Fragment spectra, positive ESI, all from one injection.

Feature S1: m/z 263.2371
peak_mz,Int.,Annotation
263.237,100,precursor
245.226,57,C18H29+ (H2O lost)
175.148,9,C13H19+ (C5H12O lost)
165.164,7,C12H21+ (C6H10O lost)
163.148,9,C12H19+ (C6H12O lost)
161.133,13,C12H17+ (C6H14O lost)
149.133,9,C11H17+ (C7H14O lost)
147.117,14,C11H15+ (C7H16O lost)
135.117,11,C10H15+ (C8H16O lost)
133.101,23,C10H13+ (C8H18O lost)
123.117,15,C9H15+ (C9H16O lost)
121.101,19,C9H13+ (C9H18O lost)
119.086,18,C9H11+ (C9H20O lost)
109.101,33,C8H13+ (C10H18O lost)
107.086,17,C8H11+ (C10H20O lost)
105.070,17,C8H9+ (C10H22O lost)
97.065,8,C6H9O+ (C12H22 lost)
95.086,62,C7H11+ (C11H20O lost)
93.070,26,C7H9+ (C11H22O lost)
91.054,20,C7H7+ (C11H24O lost)
83.086,10,C6H11+ (C12H20O lost)
81.070,72,C6H9+ (C12H22O lost)
79.054,19,C6H7+ (C12H24O lost)
71.086,7,C5H11+ (C13H20O lost)
69.070,15,C5H9+ (C13H22O lost)
67.054,56,C5H7+ (C13H24O lost)
57.070,16,C4H9+
55.055,12,C4H7+
Annotation: The ion is C18H31O+. Estimated probability 1.00. It comes off at 7.1 min.

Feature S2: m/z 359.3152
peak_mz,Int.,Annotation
341.306,84,C21H41O3+ (H2O lost)
314.242,5,
285.280,7,C18H37O2+ (C3H6O2 lost)
267.268,23,C18H35O+ (C3H8O3 lost)
159.117,5,C12H15+
151.949,5,
147.118,6,C11H15+
137.133,7,C10H17+
136.973,5,
123.117,5,C9H15+
111.117,6,C8H15+
109.101,33,C8H13+
97.101,24,C7H13+
95.086,62,C7H11+
85.101,39,C6H13+
83.085,28,C6H11+
81.070,41,C6H9+
72.992,4,C2HO3+
71.086,73,C5H11+
69.070,20,C5H9+
67.054,28,C5H7+
57.070,100,C4H9+
55.055,18,C4H7+
Annotation: Likely formula C21H42O4 ([M+H]+, ion C21H43O4+). Estimated probability 1.00. It comes off at 7.1 min.

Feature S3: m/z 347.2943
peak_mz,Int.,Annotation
347.294,100,precursor
315.271,5,
297.258,6,C22H33+ (CH6O2 lost)
263.200,4,C17H27O2+ (C6H12 lost)
191.180,4,C14H23+ (C9H16O2 lost)
189.164,5,C14H21+ (C9H18O2 lost)
177.164,7,C13H21+ (C10H18O2 lost)
149.133,6,C11H17+ (C12H22O2 lost)
147.118,5,
135.117,35,C10H15+
133.101,4,C10H13+
123.117,11,C9H15+
121.101,46,C9H13+
119.086,11,C9H11+
113.059,22,C6H9O2+
109.101,16,C8H13+
107.086,30,C8H11+
105.070,16,C8H9+
95.086,33,C7H11+
95.049,4,C6H7O+
93.070,47,C7H9+
91.054,14,C7H7+
81.070,43,C6H9+
79.054,37,C6H7+
69.070,7,C5H9+
67.054,37,C5H7+
57.070,5,C4H9+
55.055,12,C4H7+
Annotation: The ion is C23H39O2+. Estimated probability 0.99. It comes off at 7.0 min.

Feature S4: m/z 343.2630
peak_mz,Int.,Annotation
343.263,100,precursor
311.236,19,
269.227,12,
187.148,11,C14H19+ (C9H16O2 lost)
175.148,13,C13H19+ (C10H16O2 lost)
173.133,15,C13H17+ (C10H18O2 lost)
161.133,11,C12H17+ (C11H18O2 lost)
159.117,12,C12H15+ (C11H20O2 lost)
147.117,15,C11H15+ (C12H20O2 lost)
145.101,23,C11H13+ (C12H22O2 lost)
135.117,11,C10H15+
133.101,25,C10H13+
131.086,26,C10H11+
121.101,18,C9H13+
119.086,25,C9H11+
117.070,20,C9H9+
109.102,14,C8H13+
107.086,24,C8H11+
105.070,21,C8H9+
95.086,16,C7H11+
93.070,26,C7H9+
91.054,28,C7H7+
83.086,10,C6H11+
81.070,35,C6H9+
79.054,21,C6H7+
69.070,19,C5H9+
67.054,25,C5H7+
55.055,13,C4H7+
Annotation: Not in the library, but it fragments like 2-Androstenone (CC12CCC3C(CCC4CC=CCC43C)C1CCC2=O) offset by +70.0419 = +C4H6O. Ion C23H35O2+, neutral C23H34O2. Treat the relationship as a lead only. It comes off at 6.9 min.

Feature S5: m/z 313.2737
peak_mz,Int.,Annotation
313.275,100,precursor
284.977,10,
263.238,30,C18H31O+ (CH6O2 lost)
245.227,19,C18H29+ (CH8O3 lost)
161.133,9,C12H17+ (C7H20O3 lost)
149.133,4,C11H17+ (C8H20O3 lost)
147.117,9,C11H15+ (C8H22O3 lost)
135.117,5,C10H15+ (C9H22O3 lost)
133.101,8,C10H13+ (C9H24O3 lost)
123.117,13,C9H15+ (C10H22O3 lost)
121.101,9,C9H13+ (C10H24O3 lost)
119.085,5,C9H11+ (C10H26O3 lost)
109.101,25,C8H13+
107.086,12,C8H11+
105.070,8,C8H9+
97.101,20,C7H13+
95.086,43,C7H11+
93.070,13,C7H9+
91.054,13,C7H7+
85.101,19,C6H13+
83.086,28,C6H11+
81.070,47,C6H9+
71.086,37,C5H11+
69.070,34,C5H9+
67.054,31,C5H7+
57.070,65,C4H9+
57.034,13,C3H5O+
55.055,26,C4H7+
Annotation: The ion is C19H37O3+. Estimated probability 1.00. It comes off at 7.0 min.

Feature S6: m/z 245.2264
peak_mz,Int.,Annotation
245.226,100,precursor
216.891,5,
189.164,6,C14H21+ (C4H8 lost)
188.925,7,
175.148,13,C13H19+ (C5H10 lost)
170.914,8,
163.148,9,C12H19+ (C6H10 lost)
161.133,21,C12H17+ (C6H12 lost)
149.133,10,C11H17+ (C7H12 lost)
147.117,21,C11H15+ (C7H14 lost)
135.117,10,C10H15+ (C8H14 lost)
133.101,28,C10H13+ (C8H16 lost)
121.101,19,C9H13+ (C9H16 lost)
120.081,5,
119.086,26,C9H11+ (C9H18 lost)
109.101,9,C8H13+ (C10H16 lost)
107.086,13,C8H11+ (C10H18 lost)
105.070,24,C8H9+ (C10H20 lost)
95.086,26,C7H11+ (C11H18 lost)
93.070,22,C7H9+ (C11H20 lost)
91.054,26,C7H7+ (C11H22 lost)
81.070,25,C6H9+ (C12H20 lost)
79.054,15,C6H7+ (C12H22 lost)
70.065,5,
69.070,9,C5H9+ (C13H20 lost)
67.054,19,C5H7+ (C13H22 lost)
57.070,8,C4H9+ (C14H20 lost)
55.055,7,C4H7+ (C14H22 lost)
Annotation: Formula only (level 4): ion C18H29+; adduct uncertain. May be an in-source fragment of S5. It comes off at 7.0 min.

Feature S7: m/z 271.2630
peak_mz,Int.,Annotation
271.264,100,precursor
235.206,4,
217.195,6,
135.117,5,C10H15+ (C7H20O2 lost)
123.117,4,C9H15+ (C8H20O2 lost)
121.101,5,C9H13+ (C8H22O2 lost)
119.085,4,
117.091,9,C6H13O2+ (C11H22 lost)
111.117,4,C8H15+ (C9H20O2 lost)
109.101,10,C8H13+ (C9H22O2 lost)
107.085,5,C8H11+ (C9H24O2 lost)
103.075,18,C5H11O2+ (C12H24 lost)
97.101,10,C7H13+ (C10H22O2 lost)
97.065,4,C6H9O+ (C11H26O lost)
95.086,19,C7H11+ (C10H24O2 lost)
93.070,6,C7H9+ (C10H26O2 lost)
91.054,4,
89.060,4,
85.101,8,C6H13+ (C11H22O2 lost)
83.086,14,C6H11+ (C11H24O2 lost)
81.070,18,C6H9+ (C11H26O2 lost)
73.065,4,C4H9O+ (C13H26O lost)
71.086,13,C5H11+
71.049,5,C4H7O+
69.070,23,C5H9+
67.054,14,C5H7+
57.070,42,C4H9+
55.055,16,C4H7+
Annotation: Likely formula C17H34O2 ([M+H]+, ion C17H35O2+). Estimated probability 0.97. It comes off at 7.0 min.

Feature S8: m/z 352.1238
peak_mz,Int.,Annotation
334.113,20,C13H20NO9+ (H2O lost)
316.103,12,C13H18NO8+ (2 H2O lost)
292.103,7,C11H18NO8+ (C2H4O2 lost)
274.092,100,C11H16NO7+ (C2H6O3 lost)
256.082,8,C11H14NO6+ (C2H8O4 lost)
232.082,14,C9H14NO6+ (C4H8O4 lost)
215.055,7,C9H11O6+ (C4H11NO4 lost)
214.071,10,C9H12NO5+ (C4H10O5 lost)
197.045,25,
196.061,16,
179.034,21,C9H7O4+ (C4H15NO6 lost)
178.050,11,C9H8NO3+ (C4H14O7 lost)
167.034,27,C8H7O4+ (C5H15NO6 lost)
154.050,9,C7H8NO3+ (C6H14O7 lost)
151.039,19,C8H7O3+
150.055,11,C8H8NO2+
136.039,7,C7H6NO2+
126.055,7,C6H8NO2+
123.044,11,C7H7O2+
121.028,66,C7H5O2+
112.039,14,C5H6NO2+
110.060,9,C6H8NO+
103.039,7,C4H7O3+
95.049,9,C6H7O+
84.044,9,C4H6NO+
81.033,7,C5H5O+
68.050,8,C4H6N+
60.045,21,C2H6NO+
Annotation: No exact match. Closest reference: Aceneuramic acid, CC(=O)NC(C(O)CC(=O)C(=O)O)C(O)C(O)C(O)CO ([M+H]+ 310.1133), shifted by +42.0106 (+C2H2O). Likely C13H21NO10, observed as [M+H]+. Probably an acetyl group added; the site is not known. It comes off at 7.0 min.

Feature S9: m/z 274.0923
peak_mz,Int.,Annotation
274.092,54,precursor
232.960,11,
232.082,8,C9H14NO6+ (C2H2O lost)
215.056,8,C9H11O6+ (C2H5NO lost)
214.071,8,C9H12NO5+ (C2H4O2 lost)
197.045,37,C9H9O5+ (C2H7NO2 lost)
196.061,9,C9H10NO4+ (C2H6O3 lost)
194.944,17,
179.034,18,C9H7O4+ (C2H9NO3 lost)
178.051,9,C9H8NO3+ (C2H8O4 lost)
176.934,9,
172.061,10,C7H10NO4+ (C4H6O3 lost)
167.034,30,C8H7O4+ (C3H9NO3 lost)
166.051,10,C8H8NO3+ (C3H8O4 lost)
151.039,17,C8H7O3+ (C3H9NO4 lost)
150.055,13,C8H8NO2+ (C3H8O5 lost)
125.024,8,C6H5O3+ (C5H11NO4 lost)
123.044,11,C7H7O2+ (C4H9NO5 lost)
122.060,14,C7H8NO+ (C4H8O6 lost)
121.028,100,C7H5O2+ (C4H11NO5 lost)
120.045,13,C7H6NO+ (C4H10O6 lost)
110.060,9,C6H8NO+ (C5H8O6 lost)
108.044,9,C6H6NO+ (C5H10O6 lost)
96.045,14,C5H6NO+ (C6H10O6 lost)
95.049,11,C6H7O+ (C5H9NO6 lost)
67.054,9,C5H7+
60.045,22,C2H6NO+
55.018,9,C3H3O+
Annotation: The ion is C11H16NO7+. Likely class: Organooxygen compounds. Estimated probability 1.00. It comes off at 6.9 min.

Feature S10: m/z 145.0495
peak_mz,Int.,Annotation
145.050,16,precursor
127.039,25,C6H7O3+ (H2O lost)
122.019,61,
121.966,10,
116.966,6,
104.009,5,
99.044,100,C5H7O2+ (CH2O2 lost)
97.008,8,
85.029,8,C4H5O2+ (C2H4O2 lost)
84.960,5,
81.034,10,C5H5O+ (CH2O2 + H2O lost)
78.997,7,
71.049,36,C4H7O+ (C2H2O3 lost)
62.929,4,
57.034,8,C3H5O+ (C3H4O3 lost)
56.965,3,
55.018,5,C3H3O+ (C3H6O3 lost)
53.039,8,C4H5+ (C2H4O4 lost)
Annotation: The ion is C6H9O4+. Estimated probability 1.00. It comes off at 7.1 min.

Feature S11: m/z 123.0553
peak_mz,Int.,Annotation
123.055,100,precursor
106.029,1,C6H4NO+ (NH3 lost)
105.045,1,C6H5N2+ (H2O lost)
96.044,7,C5H6NO+ (HCN lost)
95.049,14,
81.070,2,
80.049,24,C5H6N+ (HNCO lost)
79.054,1,
78.034,1,C5H4N+ (CH3NO lost)
67.054,1,
53.039,2,C4H5+ (C2H2N2O lost)
Annotation: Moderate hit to Nicotinamide, NC(=O)c1cccnc1; C6H6N2O as [M+H]+. The formula is firmer than the structure. Alternative with the same formula: Isonicotinamide (NC(=O)c1ccncc1). It comes off at 7.2 min.

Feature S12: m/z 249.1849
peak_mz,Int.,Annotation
249.185,100,precursor
229.019,15,
203.049,6,
199.149,6,C15H19+ (CH6O2 lost)
194.944,8,
193.123,37,C12H17O2+ (C4H8 lost)
192.911,7,
147.117,6,C11H15+ (C5H10O2 lost)
133.101,18,C10H13+ (C6H12O2 lost)
121.101,16,C9H13+ (C7H12O2 lost)
119.085,8,C9H11+ (C7H14O2 lost)
109.101,21,C8H13+ (C8H12O2 lost)
109.064,6,C7H9O+ (C9H16O lost)
107.086,18,C8H11+ (C8H14O2 lost)
105.070,20,C8H9+ (C8H16O2 lost)
97.101,6,C7H13+ (C9H12O2 lost)
95.086,42,C7H11+ (C9H14O2 lost)
93.070,24,C7H9+ (C9H16O2 lost)
91.054,20,C7H7+ (C9H18O2 lost)
84.960,9,
83.086,7,C6H11+ (C10H14O2 lost)
81.070,46,C6H9+ (C10H16O2 lost)
79.054,23,C6H7+ (C10H18O2 lost)
71.086,6,C5H11+ (C11H14O2 lost)
69.070,8,C5H9+ (C11H16O2 lost)
67.054,34,C5H7+ (C11H18O2 lost)
57.070,25,C4H9+ (C12H16O2 lost)
55.055,8,C4H7+ (C12H18O2 lost)
Annotation: The ion is C16H25O2+. Estimated probability 1.00. It comes off at 7.0 min.

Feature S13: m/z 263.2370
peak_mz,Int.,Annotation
263.237,100,precursor
245.226,52,C18H29+ (H2O lost)
175.148,9,C13H19+ (C5H12O lost)
165.164,7,C12H21+ (C6H10O lost)
163.148,8,C12H19+ (C6H12O lost)
161.132,12,C12H17+ (C6H14O lost)
149.133,10,C11H17+ (C7H14O lost)
147.117,17,C11H15+ (C7H16O lost)
135.117,13,C10H15+ (C8H16O lost)
133.101,20,C10H13+ (C8H18O lost)
123.117,12,C9H15+ (C9H16O lost)
121.101,18,C9H13+ (C9H18O lost)
119.086,19,C9H11+ (C9H20O lost)
109.101,34,C8H13+ (C10H18O lost)
107.086,16,C8H11+ (C10H20O lost)
105.070,16,C8H9+ (C10H22O lost)
97.065,8,C6H9O+ (C12H22 lost)
95.086,59,C7H11+ (C11H20O lost)
93.070,25,C7H9+ (C11H22O lost)
91.054,21,C7H7+ (C11H24O lost)
83.086,10,C6H11+ (C12H20O lost)
81.070,68,C6H9+ (C12H22O lost)
79.054,18,C6H7+ (C12H24O lost)
71.086,6,C5H11+ (C13H20O lost)
69.070,14,C5H9+ (C13H22O lost)
67.054,54,C5H7+ (C13H24O lost)
57.070,14,C4H9+
55.055,11,C4H7+
Annotation: The ion is C18H31O+. Likely class: Fatty Acyls. Estimated probability 1.00. It comes off at 7.0 min.

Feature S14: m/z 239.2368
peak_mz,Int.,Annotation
207.174,21,
189.164,28,
179.008,13,
147.117,18,
133.086,25,
123.117,17,C9H15+ (C7H16O lost)
121.101,12,C9H13+ (C7H18O lost)
119.086,15,
109.101,41,C8H13+ (C8H18O lost)
105.070,15,
97.101,21,C7H13+ (C9H18O lost)
95.086,100,C7H11+ (C9H20O lost)
93.070,22,C7H9+ (C9H22O lost)
91.054,14,
89.060,70,
85.101,20,C6H13+ (C10H18O lost)
85.065,13,C5H9O+ (C11H22 lost)
83.086,35,C6H11+ (C10H20O lost)
83.049,13,C5H7O+ (C11H24 lost)
81.070,86,C6H9+ (C10H22O lost)
79.054,20,C6H7+ (C10H24O lost)
71.086,35,C5H11+ (C11H20O lost)
69.070,43,C5H9+ (C11H22O lost)
67.054,67,C5H7+ (C11H24O lost)
63.007,14,
61.011,12,
57.070,75,C4H9+ (C12H22O lost)
55.055,42,C4H7+ (C12H24O lost)
Annotation: The ion is C16H31O+. Estimated probability 1.00. It comes off at 6.9 min.
Possible structures for C16H30O [M+H]+ (probability): hexadec-1-yn-3-ol, C#CC(O)CCCCCCCCCCCCC (6%); hexadec-1-en-5-one, C=CCCC(=O)CCCCCCCCCCC (4%); other (90%)

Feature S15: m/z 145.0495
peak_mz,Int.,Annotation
145.050,16,precursor
127.039,19,C6H7O3+ (H2O lost)
122.019,68,
121.966,14,
117.070,4,
116.966,3,
104.009,6,
99.044,100,C5H7O2+ (CH2O2 lost)
97.008,12,
85.029,6,C4H5O2+ (C2H4O2 lost)
84.960,5,
81.033,9,C5H5O+ (CH2O2 + H2O lost)
78.997,7,
71.049,33,C4H7O+ (C2H2O3 lost)
62.929,6,
60.987,3,
57.034,9,C3H5O+ (C3H4O3 lost)
55.018,4,C3H3O+ (C3H6O3 lost)
53.039,8,C4H5+ (C2H4O4 lost)
Annotation: The ion is C6H9O4+. Estimated probability 1.00. It comes off at 6.9 min.

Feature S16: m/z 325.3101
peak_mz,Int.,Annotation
293.284,54,C20H37O+ (CH4O lost)
293.210,37,
275.273,60,C20H35+ (CH6O2 lost)
229.019,14,
177.164,16,C13H21+ (C8H20O2 lost)
163.148,16,C12H19+ (C9H22O2 lost)
149.132,40,C11H17+ (C10H24O2 lost)
135.117,46,C10H15+ (C11H26O2 lost)
125.096,15,C8H13O+
123.117,15,C9H15+
121.101,48,C9H13+
111.117,16,C8H15+
111.080,18,C7H11O+
109.101,45,C8H13+
107.086,45,C8H11+
97.101,56,C7H13+
97.065,23,C6H9O+
95.086,78,C7H11+
93.070,49,C7H9+
85.101,20,C6H13+
83.086,67,C6H11+
81.070,67,C6H9+
79.054,34,C6H7+
71.086,42,C5H11+
69.070,100,C5H9+
67.054,46,C5H7+
57.070,68,C4H9+
55.055,62,C4H7+
Annotation: The ion is C21H41O2+. Likely class: Fatty Acyls. Estimated probability 0.95. It comes off at 7.0 min.

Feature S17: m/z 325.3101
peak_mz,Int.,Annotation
293.284,49,C20H37O+ (CH4O lost)
293.212,36,
275.274,72,C20H35+ (CH6O2 lost)
191.180,7,
163.149,16,C12H19+ (C9H22O2 lost)
153.128,8,C10H17O+ (C11H24O lost)
149.132,26,C11H17+ (C10H24O2 lost)
139.112,9,C9H15O+ (C12H26O lost)
135.117,47,C10H15+ (C11H26O2 lost)
125.096,9,C8H13O+
123.117,15,C9H15+
121.101,48,C9H13+
111.117,14,C8H15+
109.102,36,C8H13+
107.085,39,C8H11+
97.101,52,C7H13+
97.065,29,C6H9O+
95.086,71,C7H11+
93.070,53,C7H9+
85.101,18,C6H13+
83.086,56,C6H11+
81.070,68,C6H9+
79.054,25,C6H7+
71.086,45,C5H11+
69.070,100,C5H9+
67.054,51,C5H7+
57.070,63,C4H9+
55.055,58,C4H7+
Annotation: The ion is C21H41O2+. Likely class: Fatty Acyls. Estimated probability 0.95. It comes off at 6.9 min.

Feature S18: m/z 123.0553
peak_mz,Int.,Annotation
123.055,100,precursor
106.029,2,C6H4NO+ (NH3 lost)
96.044,7,C5H6NO+ (HCN lost)
95.085,1,
95.049,14,
81.070,2,
80.050,23,C5H6N+ (HNCO lost)
78.034,1,C5H4N+ (CH3NO lost)
67.054,1,
53.039,2,C4H5+ (C2H2N2O lost)
Annotation: C6H6N2O, [M+H]+: Nicotinamide or an isomer (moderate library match). NC(=O)c1cccnc1 Alternative with the same formula: Isonicotinamide (NC(=O)c1ccncc1). It comes off at 7.0 min.

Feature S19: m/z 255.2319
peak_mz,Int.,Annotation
255.230,24,precursor
237.221,35,C16H29O+ (H2O lost)
219.211,57,C16H27+ (2 H2O lost)
163.148,22,
153.127,16,C10H17O+ (C6H14O lost)
149.133,34,
139.111,16,C9H15O+ (C7H16O lost)
135.117,41,C10H15+ (C6H16O2 lost)
130.159,19,
125.096,19,C8H13O+ (C8H18O lost)
123.117,19,C9H15+ (C7H16O2 lost)
121.101,44,C9H13+ (C7H18O2 lost)
111.081,16,C7H11O+ (C9H20O lost)
109.101,31,C8H13+ (C8H18O2 lost)
107.086,39,C8H11+ (C8H20O2 lost)
97.101,50,C7H13+ (C9H18O2 lost)
97.065,31,C6H9O+ (C10H22O lost)
95.086,56,C7H11+ (C9H20O2 lost)
93.070,53,C7H9+ (C9H22O2 lost)
85.101,20,C6H13+ (C10H18O2 lost)
83.086,71,C6H11+ (C10H20O2 lost)
81.070,62,C6H9+ (C10H22O2 lost)
79.054,32,C6H7+ (C10H24O2 lost)
71.086,43,C5H11+ (C11H20O2 lost)
69.070,100,C5H9+ (C11H22O2 lost)
67.054,39,C5H7+ (C11H24O2 lost)
57.070,89,C4H9+ (C12H22O2 lost)
55.055,83,C4H7+
Annotation: The ion is C16H31O2+. Estimated probability 1.00. It comes off at 7.0 min.

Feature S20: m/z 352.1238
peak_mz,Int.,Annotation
334.112,23,C13H20NO9+ (H2O lost)
292.102,10,C11H18NO8+ (C2H4O2 lost)
274.092,100,C11H16NO7+ (C2H6O3 lost)
256.081,9,C11H14NO6+ (C2H8O4 lost)
232.082,11,C9H14NO6+ (C4H8O4 lost)
214.071,13,C9H12NO5+ (C4H10O5 lost)
197.044,24,
196.061,15,
179.033,21,C9H7O4+ (C4H15NO6 lost)
178.050,14,C9H8NO3+ (C4H14O7 lost)
172.061,8,C7H10NO4+ (C6H12O6 lost)
167.034,24,C8H7O4+ (C5H15NO6 lost)
154.050,11,C7H8NO3+ (C6H14O7 lost)
151.039,19,C8H7O3+
150.055,12,C8H8NO2+
138.055,8,C7H8NO2+
136.040,12,C7H6NO2+
125.023,5,C6H5O3+
123.044,12,C7H7O2+
121.028,60,C7H5O2+
112.039,13,C5H6NO2+
110.060,10,C6H8NO+
96.044,8,C5H6NO+
95.049,10,C6H7O+
85.028,8,C4H5O2+
84.044,10,C4H6NO+
68.050,10,C4H6N+
60.045,22,C2H6NO+
Annotation: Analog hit: Aceneuramic acid | CC(=O)NC(C(O)CC(=O)C(=O)O)C(O)C(O)C(O)CO | [M+H]+ | delta +42.0106 | +C2H2O. That gives C13H21NO10 ([M+H]+). Most simply an acetyl group added, position undetermined. It comes off at 6.9 min.

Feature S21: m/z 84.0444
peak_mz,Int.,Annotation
84.044,100,precursor
69.057,1,
67.054,2,
56.050,43,C3H6N+ (CO lost)
55.055,2,
53.003,1,
Annotation: The ion is C4H6NO+. May be an in-source fragment. Estimated probability 0.99. It comes off at 7.1 min.

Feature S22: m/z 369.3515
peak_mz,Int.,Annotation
369.351,100,precursor
243.211,6,C18H27+ (C9H18 lost)
215.180,8,C16H23+ (C11H22 lost)
189.164,7,C14H21+ (C13H24 lost)
175.148,13,C13H19+ (C14H26 lost)
161.133,36,C12H17+
149.133,14,C11H17+
147.117,45,C11H15+
135.117,29,C10H15+
133.101,18,C10H13+
123.117,13,C9H15+
121.101,15,C9H13+
119.086,19,C9H11+
109.101,37,C8H13+
107.086,21,C8H11+
105.070,24,C8H9+
97.101,9,C7H13+
95.086,46,C7H11+
93.070,21,C7H9+
91.054,11,C7H7+
83.086,18,C6H11+
81.070,40,C6H9+
79.054,11,C6H7+
71.086,9,C5H11+
69.070,18,C5H9+
67.054,21,C5H7+
57.070,12,C4H9+
55.055,11,C4H7+
Annotation: The ion is C27H45+. Likely class: Steroids and steroid derivatives. Estimated probability 1.00. It comes off at 7.0 min.

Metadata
Organism or sample type: Mus musculus
Acquired on: Q Exactive
Study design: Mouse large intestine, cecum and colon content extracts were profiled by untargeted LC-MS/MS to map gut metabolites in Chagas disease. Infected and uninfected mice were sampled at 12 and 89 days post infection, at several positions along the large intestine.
Sample: treatment: uninfected control; time: 89 days post infection; health: healthy; setting: 2.5 cm from anus; material: large intestine tissue; method: reverse phase C8, positive ESI, Q Exactive Plus, ddMS2
Project: Mice GIMap Large-Intestine Positive
Repository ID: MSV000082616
